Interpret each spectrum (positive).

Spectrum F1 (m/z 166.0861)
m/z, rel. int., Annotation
166.0858, 0.14, C9H12NO2+ precursor
148.1117, 0.09, 
142.9667, 0.22, 
138.0648, 0.03, 
138.0549, 0.14, C7H8NO2+
131.0488, 0.03, 
131.0243, 0.13, 
130.0165, 0.09, 
124.9666, 0.59, 
120.0806, 1.00, C8H10N+
120.0325, 0.04, 
115.9642, 0.04, 
102.0220, 0.06, 
92.1253, 0.03, 
77.9827, 0.03, 
63.9950, 0.05, 
Identity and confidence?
Ion formula C9H12NO2+; adduct and structure open. Confidence 1.00. RT 567 s.
Candidates for C9H8O2 [M+NH4]+, with the chance of each: Cinnamic acid, O=C(O)C=Cc1ccccc1 (21%) | something else (79%)

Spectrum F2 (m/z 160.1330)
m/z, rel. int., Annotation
160.1328, 0.06, C8H18NO2+ precursor
143.1065, 0.16, C8H15O2+
142.1225, 0.06, C8H16NO+
142.0850, 0.02, 
131.9743, 0.12, 
125.9614, 0.02, 
114.0911, 0.03, 
113.9634, 0.22, 
99.0803, 0.27, C6H11O+
90.9475, 0.05, 
86.0963, 0.04, C5H12N+
72.9371, 0.05, 
71.0855, 0.25, C5H11+
64.0021, 0.02, 
62.0602, 1.00, C2H8NO+
Annotation?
Ion formula C8H18NO2+; adduct and structure open. Class: Organonitrogen compounds. Confidence 1.00. RT 608 s.

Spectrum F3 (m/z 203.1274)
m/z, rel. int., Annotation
192.0179, 0.03, 
185.1290, 0.07, 
171.0551, 0.04, 
168.1019, 0.08, 
143.1062, 0.10, C8H15O2+
142.1226, 0.69, 
125.0960, 0.15, C8H13O+
124.1119, 0.05, 
114.1276, 0.29, 
107.0856, 0.05, C8H11+
103.0750, 0.17, C5H11O2+
101.0599, 0.06, C5H9O2+
99.0805, 0.21, C6H11O+
89.0344, 0.30, 
87.0552, 0.32, 
85.9636, 0.03, 
85.0647, 1.00, C5H9O+
85.0396, 0.14, 
83.0490, 0.04, 
73.0648, 0.82, C4H9O+
71.0857, 0.15, C5H11+
61.0399, 0.39, 
60.0448, 0.05, 
59.0495, 0.05, C3H7O+
55.0545, 0.08, C4H7+
53.9515, 0.03, 
Identity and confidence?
Ion formula C10H19O4+; adduct and structure open. Confidence 0.94. RT 569 s.

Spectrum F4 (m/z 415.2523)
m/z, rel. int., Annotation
415.2511, 0.04, C18H39O10+ precursor
195.8160, 0.03, 
177.1123, 0.21, C8H17O4+ from *CCOCCOCCOCCO
133.0859, 0.71, C6H13O3+ from *CCOCCOCCO
107.0699, 0.03, 
92.0800, 0.04, 
89.0596, 1.00, C4H9O2+ from *CCOCCO
50.9538, 0.02, 
What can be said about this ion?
[M+H]+ of C18H38O10: Nonaethylene glycol, OCCOCCOCCOCCOCCOCCOCCOCCOCCO. Confidence 0.92. RT 539 s.
Candidates for C18H38O10 [M+H]+, with the chance of each: Nonaethylene glycol, OCCOCCOCCOCCOCCOCCOCCOCCOCCO (92%) | something else (8%)

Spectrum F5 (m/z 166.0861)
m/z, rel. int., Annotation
138.0549, 1.00, C7H8NO2+
120.0806, 0.11, C8H10N+
95.0490, 0.14, C6H7O+
67.0543, 0.27, C5H7+
What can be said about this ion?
C9H12NO2+; most likely C9H11NO2 as [M+H]+. No structure assigned. Confidence 0.71. RT 526 s.
Candidates for C9H11NO2 [M+H]+, with the chance of each: Phenylalanine, NC(Cc1ccccc1)C(=O)O (16%) | something else (84%)

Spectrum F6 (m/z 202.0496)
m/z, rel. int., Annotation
202.0495, 0.39, C11H8NO3+ precursor
174.0547, 1.00, C10H8NO2+
156.0442, 0.17, C10H6NO+
Annotation?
Ion formula C11H8NO3+; adduct and structure open. Confidence 1.00. RT 596 s.

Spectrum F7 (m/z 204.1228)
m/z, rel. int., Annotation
204.1224, 0.02, C9H18NO4+ precursor
185.9865, 0.03, 
162.0549, 0.02, 
158.1174, 1.00, C8H16NO2+
132.1017, 0.13, C6H14NO2+
102.0549, 0.03, 
86.0963, 0.82, C5H12N+
Which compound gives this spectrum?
Ion formula C9H18NO4+; adduct and structure open. Confidence 1.00. RT 607 s.

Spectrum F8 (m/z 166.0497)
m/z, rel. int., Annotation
166.0496, 0.09, C8H8NO3+ precursor
148.1116, 0.02, 
142.9669, 0.03, 
138.0549, 1.00, C7H8NO2+
120.0807, 0.26, 
95.0491, 0.13, C6H7O+
67.0543, 0.26, C5H7+
What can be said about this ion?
Ion formula C8H8NO3+; adduct and structure open. Confidence 0.99. RT 526 s.

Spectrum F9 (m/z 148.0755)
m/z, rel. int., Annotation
148.0753, 0.09, C9H10NO+ precursor
131.0492, 0.03, 
130.0650, 0.07, C9H8N+
120.0806, 1.00, C8H10N+
105.0698, 0.13, C8H9+
103.0541, 0.15, C8H7+
93.0698, 0.04, C7H9+
What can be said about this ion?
Ion formula C9H10NO+; adduct and structure open. Confidence 1.00. RT 609 s.

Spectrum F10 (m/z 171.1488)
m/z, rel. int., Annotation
171.1489, 1.00, C9H19N2O+ precursor
153.0548, 0.02, 
148.0183, 0.02, 
147.9628, 0.02, 
146.9603, 0.02, 
146.8712, 0.01, 
140.9954, 0.01, 
135.0440, 0.07, 
130.1590, 0.02, 
130.0079, 0.03, 
128.9506, 0.01, 
125.0597, 0.05, 
107.0492, 0.02, 
97.0653, 0.01, 
97.0079, 0.02, 
89.0708, 0.52, C3H9N2O+
83.0852, 0.06, C6H11+
83.0809, 0.01, 
79.0543, 0.02, C6H7+
72.0443, 0.27, C3H6NO+
56.9706, 0.01, 
55.0544, 0.03, C4H7+
Best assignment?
C9H19N2O+; most likely C9H18N2O as [M+H]+. No structure assigned. Confidence 0.90. RT 536 s.
Candidates for C9H18N2O [M+H]+, with the chance of each: 3-Cyclohexyl-1,1-dimethylurea, CN(C)C(=O)NC1CCCCC1 (37%) | something else (63%)

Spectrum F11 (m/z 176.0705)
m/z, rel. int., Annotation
176.0703, 1.00, C10H10NO2+ precursor
159.0439, 0.27, C10H7O2+
158.0593, 0.06, C10H8NO+
153.0140, 0.04, 
148.0754, 0.11, C9H10NO+
136.1290, 0.03, 
133.0643, 0.03, C9H9O+
132.0804, 0.05, C9H10N+
131.0489, 0.49, C9H7O+
130.0650, 0.46, C9H8N+
125.0022, 0.09, 
115.0539, 0.04, C9H7+
103.0541, 0.11, C8H7+
78.8909, 0.03, 
Annotation?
Ion formula C10H10NO2+; adduct and structure open. Confidence 1.00. RT 510 s.

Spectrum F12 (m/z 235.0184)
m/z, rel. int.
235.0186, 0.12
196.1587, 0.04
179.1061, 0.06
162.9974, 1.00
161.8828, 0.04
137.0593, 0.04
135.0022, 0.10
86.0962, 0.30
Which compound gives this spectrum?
Unassigned. RT 590 s.

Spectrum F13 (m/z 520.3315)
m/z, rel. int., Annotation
503.3053, 0.15, C22H47O12+
283.1741, 0.03, 
221.1382, 0.05, C10H21O5+ from *CCOCCOCCOCCOCCO
177.1120, 0.29, C8H17O4+ from *CCOCCOCCOCCO
175.0968, 0.02, C8H15O4+
133.0858, 0.88, C6H13O3+ from *CCOCCOCCO
131.0701, 0.04, C6H11O3+
107.0701, 0.02, 
89.0596, 1.00, C4H9O2+ from *CCOCCO
87.0439, 0.08, C4H7O2+
What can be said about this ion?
Putatively undecaethylene glycol (C22H46O12, [M+NH4]+): OCCOCCOCCOCCOCCOCCOCCOCCOCCOCCOCCO. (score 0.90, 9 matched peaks). RT 579 s.

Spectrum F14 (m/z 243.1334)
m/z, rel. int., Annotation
225.1119, 0.27, 
207.1013, 0.08, 
197.1283, 0.90, C10H17N2O2+
191.9400, 0.07, 
189.0914, 0.07, 
184.9818, 0.06, 
179.1068, 0.08, 
163.0863, 0.07, C9H11N2O+
161.0957, 0.12, 
143.0701, 0.09, C7H11O3+
141.0653, 0.12, C6H9N2O2+
134.0597, 0.14, C8H8NO+
133.1001, 0.07, C10H13+
132.1017, 1.00, C6H14NO2+
125.0594, 0.25, C7H9O2+
106.0647, 0.07, C7H8N+
98.0600, 0.09, C5H8NO+
86.0963, 0.77, C5H12N+
84.0442, 0.55, C4H6NO+
79.9380, 0.07, 
Annotation?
Ion formula C11H19N2O4+; adduct and structure open. Class: Carboxylic acids and derivatives. Confidence 1.00. RT 574 s.
Candidates for C11H18N2O4 [M+H]+, with the chance of each: Pyroglutamylleucine, CC(C)CC(NC(=O)C1CCC(=O)N1)C(=O)O (22%) | CC(C)CC1NC(=O)C(CCC(=O)O)NC1=O (6%) | PyroglutamylIsoleucine, CCC(C)C(NC(=O)C1CCC(=O)N1)C(=O)O (3%) | something else (69%)

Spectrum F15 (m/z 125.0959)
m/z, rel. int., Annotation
125.0960, 1.00, C8H13O+ precursor
120.0325, 0.11, 
108.0889, 0.02, 
107.0856, 0.10, C8H11+
102.0218, 0.20, 
101.9853, 0.02, 
97.1014, 0.12, C7H13+
97.0646, 0.06, C6H9O+
97.0283, 0.08, 
84.9595, 0.04, 
84.0445, 0.04, 
84.0111, 0.04, 
83.9756, 0.04, 
83.0854, 0.04, C6H11+
83.0490, 0.07, C5H7O+
81.0699, 0.19, C6H9+
80.0572, 0.05, 
79.0540, 0.11, C6H7+
69.8807, 0.02, 
69.0699, 0.07, C5H9+
69.0333, 0.03, C4H5O+
67.0542, 0.06, C5H7+
57.0337, 0.02, C3H5O+
56.9651, 0.04, 
55.9346, 0.03, 
55.0545, 0.25, C4H7+
55.0181, 0.04, C3H3O+
Identity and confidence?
Ion formula C8H13O+; adduct and structure open. Confidence 1.00. RT 582 s.

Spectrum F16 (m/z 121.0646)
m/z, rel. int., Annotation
121.0648, 1.00, C8H9O+ precursor
105.0697, 0.02, 
105.0445, 0.04, 
105.0336, 0.02, C7H5O+
104.0574, 0.31, 
103.0543, 0.03, C8H7+
95.0489, 0.09, C6H7O+
94.0729, 0.08, 
93.0698, 0.22, C7H9+
92.0573, 0.02, 
91.0541, 0.35, C7H7+
79.0540, 0.03, C6H7+
65.0387, 0.03, C5H5+
58.9201, 0.01, 
58.9170, 0.01, 
53.0388, 0.06, C4H5+
50.0346, 0.01, 
Identity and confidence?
Ion formula C8H9O+; adduct and structure open. Confidence 0.99. RT 523 s.

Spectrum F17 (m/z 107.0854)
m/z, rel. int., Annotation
107.0854, 0.75, C8H11+ precursor
105.0697, 0.20, 
97.0074, 0.09, 
95.0489, 0.03, 
91.0541, 0.47, C7H7+
79.0541, 1.00, C6H7+
67.0543, 0.03, 
65.0386, 0.04, 
53.9767, 0.02, 
53.0388, 0.03, 
What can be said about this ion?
Ion formula C8H11+; adduct and structure open. Confidence 1.00. RT 583 s.

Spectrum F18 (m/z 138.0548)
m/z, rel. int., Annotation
138.0548, 0.86, C7H8NO2+ precursor
128.9507, 0.05, 
120.0441, 0.05, C7H6NO+
110.0599, 0.07, C6H8NO+
95.0490, 0.28, C6H7O+
92.0494, 0.05, C6H6N+
82.0650, 0.03, 
67.0543, 1.00, C5H7+
65.0387, 0.10, C5H5+
55.9347, 0.04, 
Annotation?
Ion formula C7H8NO2+; adduct and structure open. Confidence 1.00. RT 530 s.

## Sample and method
Source: Homo sapiens
Method: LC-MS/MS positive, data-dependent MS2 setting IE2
Material: cord serum
Title: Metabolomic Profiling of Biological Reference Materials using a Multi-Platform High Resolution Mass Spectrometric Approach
